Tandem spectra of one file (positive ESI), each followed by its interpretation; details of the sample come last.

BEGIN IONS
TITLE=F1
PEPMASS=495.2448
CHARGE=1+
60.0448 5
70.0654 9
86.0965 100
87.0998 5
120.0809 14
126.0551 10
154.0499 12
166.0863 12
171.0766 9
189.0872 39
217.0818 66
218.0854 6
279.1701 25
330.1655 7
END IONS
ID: Ion C23H35N4O8+, likely [M+H]+ of C23H34N4O8; structure open. Likely class: Polypeptides. (p = 0.99). Observed at 169 s.
Peaks:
60.0448 C2H6NO+
70.0654 C4H8N+
86.0965 C5H12N+
120.0809 C8H10N+
126.0551 C6H8NO2+
154.0499 C7H8NO3+
166.0863 C9H12NO2+
171.0766 C7H11N2O3+
189.0872 C7H13N2O4+
217.0818 C8H13N2O5+
279.1701 C15H23N2O3+
330.1655 C14H24N3O6+

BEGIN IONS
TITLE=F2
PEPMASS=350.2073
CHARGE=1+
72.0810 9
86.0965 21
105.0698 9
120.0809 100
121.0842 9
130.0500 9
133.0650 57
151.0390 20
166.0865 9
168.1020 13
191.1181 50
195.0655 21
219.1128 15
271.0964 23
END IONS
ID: Ion C18H28N3O4+, likely [M+H]+ of C18H27N3O4; structure open. (p = 0.96). Observed at 169 s.
Peaks:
72.0810 C4H10N+
86.0965 C5H12N+
105.0698 C8H9+
120.0809 C8H10N+
130.0500 C5H8NO3+
133.0650 C9H9O+
151.0390 C8H7O3+
166.0865 C9H12NO2+
168.1020 C9H14NO2+
191.1181 C11H15N2O+
195.0655 C10H11O4+
219.1128 C12H15N2O2+

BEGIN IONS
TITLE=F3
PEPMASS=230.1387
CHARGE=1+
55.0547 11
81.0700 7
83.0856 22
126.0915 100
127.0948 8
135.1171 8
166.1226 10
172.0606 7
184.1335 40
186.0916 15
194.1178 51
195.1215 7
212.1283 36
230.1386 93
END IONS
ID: Ion C11H20NO4+, likely [M+H]+ of C11H19NO4; structure open. (p = 0.79). Observed at 170 s.
Peaks:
55.0547 C4H7+
81.0700 C6H9+
83.0856 C6H11+
126.0915 C7H12NO+
135.1171 C10H15+ (CH5NO4 lost)
166.1226 C10H16NO+ (CH2O2 + H2O lost)
172.0606 C7H10NO4+ (C4H10 lost)
184.1335 C10H18NO2+ (CH2O2 lost)
194.1178 C11H16NO2+ (2 H2O lost)
212.1283 C11H18NO3+ (H2O lost)
230.1386 C11H20NO4+ precursor

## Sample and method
Organism or sample type: Homo sapiens
Instrument: Q Exactive
Preparation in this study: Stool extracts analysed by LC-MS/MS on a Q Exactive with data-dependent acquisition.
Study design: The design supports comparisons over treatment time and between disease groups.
Clinical group: Crohn's disease
Material: feces
Time: week 4
Title: Untargeted Metabolomics Samples UCSD
Tags: untargeted metabolomics, LCMS
Accession: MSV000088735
